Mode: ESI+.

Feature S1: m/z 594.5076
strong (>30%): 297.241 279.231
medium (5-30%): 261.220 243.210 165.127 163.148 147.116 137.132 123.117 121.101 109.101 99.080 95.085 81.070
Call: Ion formula probably C36H68NO5+. Retention 464 s.
Peak formulas, by exact mass: m/z 81.070 C6H9+; m/z 95.085 C7H11+; m/z 99.080 C6H11O+; m/z 109.101 C8H13+; m/z 121.101 C9H13+; m/z 123.117 C9H15+; m/z 137.132 C10H17+; m/z 147.116 C11H15+; m/z 163.148 C12H19+; m/z 165.127 C11H17O+; m/z 243.210 C18H27+; m/z 261.220 C18H29O+; m/z 279.231 C18H31O2+; m/z 297.241 C18H33O3+

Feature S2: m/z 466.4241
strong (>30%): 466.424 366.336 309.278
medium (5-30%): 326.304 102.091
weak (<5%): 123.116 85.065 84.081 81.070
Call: Likely formula C29H55NO3 ([M+H]+, ion C29H56NO3+). Class: Fatty Acyls. Retention 353 s.
Peak formulas, by exact mass: m/z 81.070 C6H9+; m/z 84.081 C5H10N+; m/z 85.065 C5H9O+; m/z 102.091 C5H12NO+; m/z 123.116 C9H15+; m/z 309.278 C20H37O2+; m/z 326.304 C20H40NO2+; m/z 366.336 C23H44NO2+; m/z 466.424 C29H56NO3+ (precursor)
Possible structures for C29H55NO3 [M+H]+ (probability): CCCCCCCCC=CCCCCCCCC(=O)OCCN1C(C)(C)CC(O)CC1(C)C (in silico): 0.17; other: 0.83

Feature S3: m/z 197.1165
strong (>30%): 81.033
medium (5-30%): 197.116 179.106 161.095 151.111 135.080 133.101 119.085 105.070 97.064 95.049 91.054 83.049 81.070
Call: Composition C11H17O3+; not identified further. Retention 280 s.
Peak formulas, by exact mass: m/z 81.033 C5H5O+; m/z 81.070 C6H9+; m/z 83.049 C5H7O+; m/z 91.054 C7H7+; m/z 95.049 C6H7O+; m/z 97.064 C6H9O+; m/z 105.070 C8H9+ (C3H8O3 lost); m/z 119.085 C9H11+ (C2H6O3 lost); m/z 133.101 C10H13+ (CH2O2 + H2O lost); m/z 135.080 C9H11O+ (C2H6O2 lost); m/z 151.111 C10H15O+ (CH2O2 lost); m/z 161.095 C11H13O+ (2 H2O lost); m/z 179.106 C11H15O2+ (H2O lost); m/z 197.116 C11H17O3+ (precursor)

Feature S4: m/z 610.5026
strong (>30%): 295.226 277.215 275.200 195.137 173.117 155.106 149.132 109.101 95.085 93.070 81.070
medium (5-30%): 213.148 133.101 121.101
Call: Likely formula C36H64O6 ([M+NH4]+, ion C36H68NO6+). Retention 442 s.
Peak formulas, by exact mass: m/z 81.070 C6H9+; m/z 93.070 C7H9+; m/z 95.085 C7H11+; m/z 109.101 C8H13+; m/z 121.101 C9H13+; m/z 133.101 C10H13+; m/z 149.132 C11H17+; m/z 155.106 C9H15O2+; m/z 173.117 C9H17O3+; m/z 195.137 C12H19O2+; m/z 213.148 C12H21O3+; m/z 275.200 C18H27O2+; m/z 277.215 C18H29O2+; m/z 295.226 C18H31O3+

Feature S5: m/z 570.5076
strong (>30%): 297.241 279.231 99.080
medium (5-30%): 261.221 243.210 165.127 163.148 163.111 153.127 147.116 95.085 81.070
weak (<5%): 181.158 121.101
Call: Likely formula C34H64O5 ([M+NH4]+, ion C34H68NO5+). Class: Fatty Acyls. Retention 477 s.
Peak formulas, by exact mass: m/z 81.070 C6H9+; m/z 95.085 C7H11+; m/z 99.080 C6H11O+; m/z 121.101 C9H13+; m/z 147.116 C11H15+; m/z 153.127 C10H17O+; m/z 163.111 C11H15O+; m/z 163.148 C12H19+; m/z 165.127 C11H17O+; m/z 181.158 C12H21O+; m/z 243.210 C18H27+; m/z 261.221 C18H29O+; m/z 279.231 C18H31O2+; m/z 297.241 C18H33O3+

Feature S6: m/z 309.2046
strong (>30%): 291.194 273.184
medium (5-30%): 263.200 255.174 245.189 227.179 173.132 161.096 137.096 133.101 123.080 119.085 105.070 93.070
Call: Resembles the [M+H-H2O]+ spectrum of FA 18:2;O3 (m/z 311.2217); the precursor differs by -H2. That gives C18H29O4+. The link is tentative. Retention 211 s.
Peak formulas, by exact mass: m/z 93.070 C7H9+; m/z 105.070 C8H9+; m/z 119.085 C9H11+; m/z 123.080 C8H11O+; m/z 133.101 C10H13+; m/z 137.096 C9H13O+; m/z 161.096 C11H13O+; m/z 173.132 C13H17+; m/z 227.179 C17H23+ (CH6O4 lost); m/z 255.174 C18H23O+ (3 H2O lost); m/z 273.184 C18H25O2+ (2 H2O lost); m/z 291.194 C18H27O3+ (H2O lost)

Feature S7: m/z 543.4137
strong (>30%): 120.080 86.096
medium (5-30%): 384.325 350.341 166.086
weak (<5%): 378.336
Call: Likely formula C33H54N2O4 ([M+H]+, ion C33H55N2O4+). Class: Carboxylic acids and derivatives. Retention 412 s.
Peak formulas, by exact mass: m/z 86.096 C5H12N+; m/z 120.080 C8H10N+; m/z 166.086 C9H12NO2+; m/z 350.341 C23H44NO+; m/z 378.336 C24H44NO2+; m/z 384.325 C26H42NO+
Possible structures for C33H54N2O4 [M+H]+ (probability): CCCCCCCCC=CCCCCCCCC(=O)NC(CC(C)C)C(=O)NC(Cc1ccccc1)C(=O)O (in silico): 0.07; CCCCCCCCC=CCCCCCCCC(=O)NC(C(=O)NC(Cc1ccccc1)C(=O)O)C(C)CC (in silico): 0.05; other: 0.88

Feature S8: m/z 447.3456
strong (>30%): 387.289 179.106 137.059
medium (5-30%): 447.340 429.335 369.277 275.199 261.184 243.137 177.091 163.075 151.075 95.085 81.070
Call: Composition C28H47O4+; not identified further. Retention 400 s.
Peak formulas, by exact mass: m/z 81.070 C6H9+; m/z 95.085 C7H11+; m/z 137.059 C8H9O2+; m/z 151.075 C9H11O2+; m/z 163.075 C10H11O2+; m/z 177.091 C11H13O2+; m/z 179.106 C11H15O2+; m/z 243.137 C16H19O2+; m/z 261.184 C17H25O2+; m/z 275.199 C18H27O2+; m/z 369.277 C25H37O2+ (C3H10O2 lost); m/z 387.289 C25H39O3+ (C3H8O lost); m/z 429.335 C28H45O3+ (H2O lost)

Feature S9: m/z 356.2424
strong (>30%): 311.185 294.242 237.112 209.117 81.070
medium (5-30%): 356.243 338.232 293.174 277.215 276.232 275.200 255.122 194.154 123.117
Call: Ion formula probably C19H34NO5+. Retention 251 s.
Peak formulas, by exact mass: m/z 81.070 C6H9+; m/z 123.117 C9H15+; m/z 194.154 C12H20NO+; m/z 209.117 C12H17O3+; m/z 255.122 C13H19O5+; m/z 275.200 C18H27O2+ (CH7NO3 lost); m/z 276.232 C18H30NO+ (CH4O4 lost); m/z 277.215 C18H29O2+ (CH5NO3 lost); m/z 293.174 C17H25O4+ (C2H9NO lost); m/z 294.242 C18H32NO2+ (CH2O3 lost); m/z 311.185 C17H27O5+ (C2H7N lost); m/z 338.232 C19H32NO4+ (H2O lost); m/z 356.243 C19H34NO5+ (precursor)
Possible structures (probability): Dodecyl gallate, CCCCCCCCCCCCOC(=O)c1cc(O)c(O)c(O)c1 as [M+NH4]+: 0.08; CCCCCC(O)C=CC=C(CCCCCCCC(=O)OC)[N+](=O)[O-] as [M+H]+: 0.04; other: 0.88

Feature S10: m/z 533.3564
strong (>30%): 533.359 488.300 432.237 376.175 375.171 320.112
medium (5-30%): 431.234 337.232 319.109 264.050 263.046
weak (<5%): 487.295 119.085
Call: Unassigned. Retention 368 s.

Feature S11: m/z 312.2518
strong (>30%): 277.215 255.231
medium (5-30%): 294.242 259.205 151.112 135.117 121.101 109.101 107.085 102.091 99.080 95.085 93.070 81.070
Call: Composition C18H34NO3+; not identified further. Retention 317 s.
Peak formulas, by exact mass: m/z 81.070 C6H9+; m/z 93.070 C7H9+; m/z 95.085 C7H11+; m/z 99.080 C6H11O+; m/z 107.085 C8H11+; m/z 109.101 C8H13+; m/z 121.101 C9H13+; m/z 135.117 C10H15+; m/z 151.112 C10H15O+; m/z 255.231 C16H31O2+ (C2H3NO lost); m/z 259.205 C18H27O+ (2 H2O + NH3 lost); m/z 277.215 C18H29O2+ (H2O + NH3 lost); m/z 294.242 C18H32NO2+ (H2O lost)

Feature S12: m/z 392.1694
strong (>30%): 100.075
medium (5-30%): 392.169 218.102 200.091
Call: Ion formula probably C20H26NO7+. Retention 134 s.
Peak formulas, by exact mass: m/z 100.075 C5H10NO+; m/z 200.091 C9H14NO4+; m/z 218.102 C9H16NO5+; m/z 392.169 C20H26NO7+ (precursor)

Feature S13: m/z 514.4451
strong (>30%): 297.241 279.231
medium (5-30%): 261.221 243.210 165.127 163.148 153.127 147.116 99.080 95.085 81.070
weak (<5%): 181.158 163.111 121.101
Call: Composition C30H60NO5+; not identified further. Class: Fatty Acyls. Retention 443 s.
Peak formulas, by exact mass: m/z 81.070 C6H9+; m/z 95.085 C7H11+; m/z 99.080 C6H11O+; m/z 121.101 C9H13+; m/z 147.116 C11H15+; m/z 153.127 C10H17O+; m/z 163.111 C11H15O+; m/z 163.148 C12H19+; m/z 165.127 C11H17O+; m/z 181.158 C12H21O+; m/z 243.210 C18H27+; m/z 261.221 C18H29O+; m/z 279.231 C18H31O2+; m/z 297.241 C18H33O3+

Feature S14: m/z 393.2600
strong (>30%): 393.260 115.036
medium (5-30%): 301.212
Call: Likely formula C21H38O5 ([M+Na]+, ion C21H38NaO5+). Class: Fatty Acyls. Retention 295 s.
Peak formulas, by exact mass: m/z 115.036 C3H8NaO3+; m/z 301.212 C18H30NaO2+ (C3H8O3 lost); m/z 393.260 C21H38NaO5+ (precursor)
Possible structures for C21H38O5 [M+Na]+ (probability): 2-(2,3-dihydroxypropoxy)octadeca-9,12-dienoic acid, CCCCCC=CCC=CCCCCCCC(OCC(O)CO)C(=O)O: 0.12; 3-(2,3-dihydroxypropoxy)octadeca-9,12-dienoic acid, CCCCCC=CCC=CCCCCCC(CC(=O)O)OCC(O)CO: 0.07; 2,3-dihydroxypropyl (9Z,12Z)-octadeca-9,12-dieneperoxoate, CCCCCC=CCC=CCCCCCCCC(=O)OOCC(O)CO: 0.05; other: 0.76

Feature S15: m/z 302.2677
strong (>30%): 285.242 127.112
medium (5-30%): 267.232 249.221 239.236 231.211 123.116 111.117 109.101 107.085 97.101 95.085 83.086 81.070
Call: Composition C17H36NO3+; not identified further. Retention 331 s.
Peak formulas, by exact mass: m/z 81.070 C6H9+; m/z 83.086 C6H11+; m/z 95.085 C7H11+; m/z 97.101 C7H13+; m/z 107.085 C8H11+; m/z 109.101 C8H13+; m/z 111.117 C8H15+; m/z 123.116 C9H15+; m/z 127.112 C8H15O+; m/z 231.211 C17H27+ (H9NO3 lost); m/z 239.236 C16H31O+ (CH5NO2 lost); m/z 249.221 C17H29O+ (2 H2O + NH3 lost); m/z 267.232 C17H31O2+ (H2O + NH3 lost); m/z 285.242 C17H33O3+ (NH3 lost)

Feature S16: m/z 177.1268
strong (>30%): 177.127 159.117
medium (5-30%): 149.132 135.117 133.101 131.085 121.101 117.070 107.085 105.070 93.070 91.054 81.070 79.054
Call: Composition C12H17O+; not identified further. Retention 222 s.
Peak formulas, by exact mass: m/z 79.054 C6H7+ (C6H10O lost); m/z 81.070 C6H9+ (C6H8O lost); m/z 91.054 C7H7+ (C5H10O lost); m/z 93.070 C7H9+ (C5H8O lost); m/z 105.070 C8H9+ (C4H8O lost); m/z 107.085 C8H11+ (C4H6O lost); m/z 117.070 C9H9+ (C3H8O lost); m/z 121.101 C9H13+ (C3H4O lost); m/z 131.085 C10H11+ (C2H6O lost); m/z 133.101 C10H13+ (C2H4O lost); m/z 135.117 C10H15+ (C2H2O lost); m/z 149.132 C11H17+ (CO lost); m/z 159.117 C12H15+ (H2O lost); m/z 177.127 C12H17O+ (precursor)

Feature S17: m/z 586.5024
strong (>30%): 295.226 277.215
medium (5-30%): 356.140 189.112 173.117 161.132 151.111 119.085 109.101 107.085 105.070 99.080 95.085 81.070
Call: Likely formula C34H64O6 ([M+NH4]+, ion C34H68NO6+). Class: Fatty Acyls. Retention 436 s.
Peak formulas, by exact mass: m/z 81.070 C6H9+; m/z 95.085 C7H11+; m/z 99.080 C6H11O+; m/z 105.070 C8H9+; m/z 107.085 C8H11+; m/z 109.101 C8H13+; m/z 119.085 C9H11+; m/z 151.111 C10H15O+; m/z 161.132 C12H17+; m/z 173.117 C9H17O3+; m/z 189.112 C9H17O4+; m/z 277.215 C18H29O2+; m/z 295.226 C18H31O3+

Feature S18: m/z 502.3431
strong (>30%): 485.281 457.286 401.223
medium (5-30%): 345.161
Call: Unassigned. Retention 420 s.

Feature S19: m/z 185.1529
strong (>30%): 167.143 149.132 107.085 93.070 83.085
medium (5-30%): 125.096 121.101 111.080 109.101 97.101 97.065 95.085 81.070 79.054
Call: Putatively delta-Undecalactone (C11H20O2, [M+H]+): CCCCCCC1CCCC(=O)O1. Belongs to Organoheterocyclic compounds > Lactones. Retention 349 s.
Peak formulas, by exact mass: m/z 81.070 C6H9+; m/z 83.085 C6H11+; m/z 93.070 C7H9+ (C4H12O2 lost); m/z 95.085 C7H11+ (C4H10O2 lost); m/z 97.065 C6H9O+ (C5H12O lost); m/z 107.085 C8H11+ (C3H10O2 lost); m/z 109.101 C8H13+ (C3H8O2 lost); m/z 111.080 C7H11O+ (C4H10O lost); m/z 121.101 C9H13+ (C2H8O2 lost); m/z 125.096 C8H13O+ (C3H8O lost); m/z 149.132 C11H17+ (2 H2O lost); m/z 167.143 C11H19O+ (H2O lost)

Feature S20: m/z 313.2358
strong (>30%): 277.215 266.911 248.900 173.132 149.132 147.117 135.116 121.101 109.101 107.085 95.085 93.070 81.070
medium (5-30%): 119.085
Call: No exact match. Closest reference: PGE1 alcohol, CCCCCC(O)C=CC1C(O)CC(=O)C1CCCCCCCO ([M+H]+ 341.2686), shifted by -28.0313 (-C2H4). Ion C18H33O4+, neutral C18H32O4. The link is tentative. Retention 253 s.
Peak formulas, by exact mass: m/z 81.070 C6H9+; m/z 93.070 C7H9+; m/z 95.085 C7H11+; m/z 107.085 C8H11+; m/z 109.101 C8H13+; m/z 119.085 C9H11+; m/z 121.101 C9H13+; m/z 135.116 C10H15+; m/z 147.117 C11H15+; m/z 149.132 C11H17+; m/z 277.215 C18H29O2+ (2 H2O lost)

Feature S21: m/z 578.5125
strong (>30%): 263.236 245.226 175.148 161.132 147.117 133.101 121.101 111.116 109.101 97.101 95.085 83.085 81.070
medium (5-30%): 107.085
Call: Ion formula probably C36H68NO4+. Retention 501 s.
Peak formulas, by exact mass: m/z 81.070 C6H9+; m/z 83.085 C6H11+; m/z 95.085 C7H11+; m/z 97.101 C7H13+; m/z 107.085 C8H11+; m/z 109.101 C8H13+; m/z 111.116 C8H15+; m/z 121.101 C9H13+; m/z 133.101 C10H13+; m/z 147.117 C11H15+; m/z 161.132 C12H17+; m/z 175.148 C13H19+; m/z 245.226 C18H29+; m/z 263.236 C18H31O+
Possible structures for C36H64O4 [M+NH4]+ (probability): 12-[(9Z,12Z)-octadeca-9,12-dienoyl]oxyoctadec-9-enoic acid, CCCCCC=CCC=CCCCCCCCC(=O)OC(CC=CCCCCCCCC(=O)O)CCCCCC: 0.11; CCCCCC=CCC=CCCCCCCCC(=O)OC(=O)CCCCCCCC=CCC(O)CCCCCC: 0.06; FAHFA 36:3, CCCCCC=CCC=CCCCCCCCC(=O)OC(C=CCCCCCCCC)CCCCCCC(=O)O: 0.03; other: 0.80

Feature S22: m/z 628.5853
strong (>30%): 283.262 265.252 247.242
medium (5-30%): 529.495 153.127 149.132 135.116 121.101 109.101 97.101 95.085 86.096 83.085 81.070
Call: Composition C38H78NO5+; not identified further. Class: Fatty Acyls. Retention 489 s.
Peak formulas, by exact mass: m/z 81.070 C6H9+; m/z 83.085 C6H11+; m/z 95.085 C7H11+; m/z 97.101 C7H13+; m/z 109.101 C8H13+; m/z 121.101 C9H13+; m/z 135.116 C10H15+; m/z 149.132 C11H17+; m/z 153.127 C10H17O+; m/z 247.242 C18H31+; m/z 265.252 C18H33O+; m/z 283.262 C18H35O2+; m/z 529.495 C36H65O2+ (C2H13NO3 lost)

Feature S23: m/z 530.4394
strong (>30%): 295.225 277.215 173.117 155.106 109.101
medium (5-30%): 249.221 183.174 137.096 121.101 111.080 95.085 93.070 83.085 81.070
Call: Likely formula C30H56O6 ([M+NH4]+, ion C30H60NO6+). Class: Fatty Acyls. Retention 408 s.
Peak formulas, by exact mass: m/z 81.070 C6H9+; m/z 83.085 C6H11+; m/z 93.070 C7H9+; m/z 95.085 C7H11+; m/z 109.101 C8H13+; m/z 111.080 C7H11O+; m/z 121.101 C9H13+; m/z 137.096 C9H13O+; m/z 155.106 C9H15O2+; m/z 173.117 C9H17O3+; m/z 183.174 C12H23O+; m/z 249.221 C17H29O+; m/z 277.215 C18H29O2+

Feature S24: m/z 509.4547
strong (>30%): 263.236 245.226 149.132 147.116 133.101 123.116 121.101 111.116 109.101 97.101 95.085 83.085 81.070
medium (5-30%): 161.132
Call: Composition C32H61O4+; not identified further. Class: Fatty Acyls. Retention 495 s.
Peak formulas, by exact mass: m/z 81.070 C6H9+; m/z 83.085 C6H11+; m/z 95.085 C7H11+; m/z 97.101 C7H13+; m/z 109.101 C8H13+; m/z 111.116 C8H15+; m/z 121.101 C9H13+; m/z 123.116 C9H15+; m/z 133.101 C10H13+; m/z 147.116 C11H15+; m/z 149.132 C11H17+; m/z 161.132 C12H17+; m/z 245.226 C18H29+; m/z 263.236 C18H31O+

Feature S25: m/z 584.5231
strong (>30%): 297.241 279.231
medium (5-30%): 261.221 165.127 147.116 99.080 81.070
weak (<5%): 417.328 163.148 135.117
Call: Composition C35H70NO5+; not identified further. Retention 478 s.
Peak formulas, by exact mass: m/z 81.070 C6H9+; m/z 99.080 C6H11O+; m/z 135.117 C10H15+; m/z 147.116 C11H15+; m/z 163.148 C12H19+; m/z 165.127 C11H17O+; m/z 261.221 C18H29O+; m/z 279.231 C18H31O2+; m/z 297.241 C18H33O3+

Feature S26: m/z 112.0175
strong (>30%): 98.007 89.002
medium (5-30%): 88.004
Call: Unknown. Retention 473 s.

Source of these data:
Organism: Homo sapiens
MS platform: Q Exactive
Preparation in this study: Tooth powder extracted with methanol-water (1:1); internal standards sulfamethizole and sulfachloropyridazine; reverse phase C18 LC, ESI positive, Q Exactive.
Method: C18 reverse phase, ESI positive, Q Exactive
Material: tooth powder
Extract: methanol-water (1:1)
Clinical group: no disease reported
Project: phase2 1000 teeth
Keywords: Teeth, Stains
MassIVE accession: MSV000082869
